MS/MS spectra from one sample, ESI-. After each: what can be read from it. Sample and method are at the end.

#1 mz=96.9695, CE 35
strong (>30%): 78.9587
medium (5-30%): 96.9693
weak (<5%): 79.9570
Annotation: Ion formula H2O4P-; adduct and structure open. May be an in-source fragment. It comes off at 1.1 min.

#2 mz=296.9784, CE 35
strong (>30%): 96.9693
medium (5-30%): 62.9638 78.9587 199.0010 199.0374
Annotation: Main product ions: 199.0010 C4H8O7P-, 96.9693 H2O4P-, 78.9587 O3P-. Likely formula C4H12O11P2 ([M-H]-, ion C4H11O11P2-). It comes off at 1.0 min.
Candidates for C4H12O11P2 [M-H]-, with the chance of each: O=P(O)(O)OCC(O)C(O)C(O)OP(=O)(O)O (in silico): 0.14; O=P(O)(O)OP(=O)(O)OC(O)C(O)C(O)CO: 0.11; O=P(O)(O)OCC(O)C(COP(=O)(O)O)OO (in silico): 0.03; none of these: 0.72

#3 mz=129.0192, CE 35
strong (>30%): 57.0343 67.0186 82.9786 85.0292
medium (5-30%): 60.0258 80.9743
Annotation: Fragments: 85.0292 C4H5O2-, 67.0186 C4H3O-, 57.0343 C3H5O-. Likely formula C5H6O4 ([M-H]-, ion C5H5O4-). It comes off at 1.0 min.
Candidates for C5H6O4 [M-H]-, with the chance of each: 2,3-dihydroxypent-4-ynoic acid, C#CC(O)C(O)C(=O)O: 0.09; O=C(O)C(O)=CC=CO (in silico): 0.07; none of these: 0.84

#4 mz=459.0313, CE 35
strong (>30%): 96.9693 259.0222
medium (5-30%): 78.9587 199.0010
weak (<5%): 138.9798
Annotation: Assigned ions: 259.0222 C6H12O9P-, 96.9693 H2O4P-, 78.9587 O3P-. Ion formula C10H21O16P2-; adduct and structure open. It comes off at 1.1 min.

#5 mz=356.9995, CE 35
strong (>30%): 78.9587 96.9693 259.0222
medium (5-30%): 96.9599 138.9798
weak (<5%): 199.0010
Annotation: Ion formula C6H15O13P2-; adduct and structure open. It comes off at 1.2 min.

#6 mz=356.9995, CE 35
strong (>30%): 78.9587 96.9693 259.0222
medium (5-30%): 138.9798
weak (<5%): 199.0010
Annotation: Main product ions: 259.0222 C6H12O9P-, 138.9798 C2H4O5P-, 96.9693 H2O4P-, 78.9587 O3P-. Ion formula C6H15O13P2-; adduct and structure open. It comes off at 1.1 min.

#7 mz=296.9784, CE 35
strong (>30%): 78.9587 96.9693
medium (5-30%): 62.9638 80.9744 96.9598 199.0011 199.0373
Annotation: Fragments: 199.0011 C4H8O7P-, 96.9693 H2O4P-, 80.9744 H2O3P-, 78.9587 O3P-. Likely formula C4H12O11P2 ([M-H]-, ion C4H11O11P2-). It comes off at 1.2 min.
Candidates for C4H12O11P2 [M-H]-, with the chance of each: O=P(O)(O)OCC(O)C(O)C(O)OP(=O)(O)O (in silico): 0.14; O=P(O)(O)OP(=O)(O)OC(O)C(O)C(O)CO: 0.11; O=P(O)(O)OCC(O)C(COP(=O)(O)O)OO (in silico): 0.03; none of these: 0.72

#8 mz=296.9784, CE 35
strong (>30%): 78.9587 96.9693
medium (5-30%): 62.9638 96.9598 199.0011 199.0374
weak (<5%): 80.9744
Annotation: Peaks explained: 199.0011 C4H8O7P-, 96.9693 H2O4P-, 78.9587 O3P-. Likely formula C4H12O11P2 ([M-H]-, ion C4H11O11P2-). It comes off at 1.1 min.
Candidates for C4H12O11P2 [M-H]-, with the chance of each: O=P(O)(O)OCC(O)C(O)C(O)OP(=O)(O)O (in silico): 0.14; O=P(O)(O)OP(=O)(O)OC(O)C(O)C(O)CO: 0.11; O=P(O)(O)OCC(O)C(COP(=O)(O)O)OO (in silico): 0.03; none of these: 0.72

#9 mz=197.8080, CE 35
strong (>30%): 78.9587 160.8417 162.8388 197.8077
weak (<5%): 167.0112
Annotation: No confident match or formula. It comes off at 1.0 min.

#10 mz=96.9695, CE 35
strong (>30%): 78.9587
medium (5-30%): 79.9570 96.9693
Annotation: Ion formula H2O4P-; adduct and structure open. May be an in-source fragment. It comes off at 1.1 min.

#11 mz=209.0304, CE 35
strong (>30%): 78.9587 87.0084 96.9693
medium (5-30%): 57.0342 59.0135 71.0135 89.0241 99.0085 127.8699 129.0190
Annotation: Fragment formulas: 87.0084 C3H3O3-, 59.0135 C2H3O2-, 57.0342 C3H5O-. Likely formula C6H10O8 ([M-H]-, ion C6H9O8-). It comes off at 1.2 min.
Candidates for C6H10O8 [M-H]-, with the chance of each: 2-hydroxy-2-(1,2,3-trihydroxypropyl)propanedioic acid, O=C(O)C(O)(C(=O)O)C(O)C(O)CO: 0.08; O=C(O)C(=O)C(O)C(O)C(O)C(O)O (in silico): 0.05; none of these: 0.87

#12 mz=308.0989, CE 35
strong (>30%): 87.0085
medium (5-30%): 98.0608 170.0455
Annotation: Peaks explained: 170.0455 C7H8NO4-, 98.0608 C5H8NO-, 87.0085 C3H3O3-. C11H19NO9, seen as [M-H]-. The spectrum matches N-acetylneuraminate, CC(=O)NC1C(O)CC(O)(C(=O)O)OC1C(O)C(O)CO (MSI level 2). Ambiguous: Aceneuramic acid (CC(=O)NC(C(O)CC(=O)C(=O)O)C(O)C(O)C(O)CO) fits too. It comes off at 1.0 min.

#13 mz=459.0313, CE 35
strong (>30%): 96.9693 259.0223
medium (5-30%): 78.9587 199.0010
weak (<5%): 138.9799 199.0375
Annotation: Fragments: 259.0223 C6H12O9P-, 96.9693 H2O4P-, 78.9587 O3P-. Ion formula C10H21O16P2-; adduct and structure open. It comes off at 1.2 min.

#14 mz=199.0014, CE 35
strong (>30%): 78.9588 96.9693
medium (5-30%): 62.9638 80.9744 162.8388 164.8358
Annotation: Main product ions: 96.9693 H2O4P-, 80.9744 H2O3P-, 78.9588 O3P-. Ion formula C4H8O7P-; adduct and structure open. It comes off at 1.1 min.

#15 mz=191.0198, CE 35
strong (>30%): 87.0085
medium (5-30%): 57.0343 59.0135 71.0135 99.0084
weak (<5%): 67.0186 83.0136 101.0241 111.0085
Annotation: Fragments: 87.0085 C3H3O3-, 71.0135 C3H3O2-, 59.0135 C2H3O2-. Likely formula C6H8O7 ([M-H]-, ion C6H7O7-). It comes off at 1.0 min.
Candidates for C6H8O7 [M-H]-, with the chance of each: O=C(O)C(=O)C(=O)C(O)C(O)CO: 0.38; none of these: 0.62

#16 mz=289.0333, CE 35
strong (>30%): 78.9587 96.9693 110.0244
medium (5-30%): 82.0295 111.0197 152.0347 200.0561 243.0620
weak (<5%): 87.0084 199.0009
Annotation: Fragments: 199.0009 C4H8O7P-, 96.9693 H2O4P-, 78.9587 O3P-. Likely formula C7H15O10P ([M-H]-, ion C7H14O10P-). It comes off at 1.2 min.
Candidates for C7H15O10P [M-H]-, with the chance of each: Sedoheptulose 7-phosphate, O=C(CO)C(O)C(O)C(O)C(O)COP(=O)(O)O: 0.30; O=P(O)(O)OCC1OC(O)(CO)C(O)C(O)C1O: 0.03; none of these: 0.67

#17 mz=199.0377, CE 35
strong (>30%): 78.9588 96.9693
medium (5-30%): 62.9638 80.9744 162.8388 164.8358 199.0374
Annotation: Ion formula C5H12O6P-; adduct and structure open. It comes off at 1.2 min.
Candidates for C5H13O6P [M-H]-, with the chance of each: OCC(CO)(CO)COP(O)O: 0.18; [(2R,3S)-2,3,4-trihydroxypentyl] dihydrogen phosphite, CC(O)C(O)C(O)COP(O)O: 0.06; none of these: 0.76

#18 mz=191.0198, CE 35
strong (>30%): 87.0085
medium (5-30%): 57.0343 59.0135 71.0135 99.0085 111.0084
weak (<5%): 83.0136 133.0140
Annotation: Likely formula C6H8O7 ([M-H]-, ion C6H7O7-). It comes off at 1.1 min.
Candidates for C6H8O7 [M-H]-, with the chance of each: O=C(O)C(=O)C(=O)C(O)C(O)CO: 0.38; none of these: 0.62

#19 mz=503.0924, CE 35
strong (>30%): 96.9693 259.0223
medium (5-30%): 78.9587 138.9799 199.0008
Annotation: No confident match or formula. It comes off at 1.2 min.

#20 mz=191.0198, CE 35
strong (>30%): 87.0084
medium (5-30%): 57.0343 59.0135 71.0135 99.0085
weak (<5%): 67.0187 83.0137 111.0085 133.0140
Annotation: Likely formula C6H8O7 ([M-H]-, ion C6H7O7-). It comes off at 1.2 min.
Candidates for C6H8O7 [M-H]-, with the chance of each: O=C(O)C(=O)C(=O)C(O)C(O)CO: 0.38; none of these: 0.62

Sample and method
Organism: Homo sapiens
MS platform: Thermo Fusion Tribrid Orbitrap
Preparation in this study: Biopsies (~5 mg) homogenised in 80% methanol, centrifuged, dried, reconstituted in 15% acetonitrile; reversed-phase UPLC CSH C18 on Orbitrap Fusion Tribrid, untargeted LC-MS.
Treatment: none (non-IBD control)
Clinical group: non-IBD control
Material: colon biopsy
Sample: factor: Control; sample source: Biopsy
Project: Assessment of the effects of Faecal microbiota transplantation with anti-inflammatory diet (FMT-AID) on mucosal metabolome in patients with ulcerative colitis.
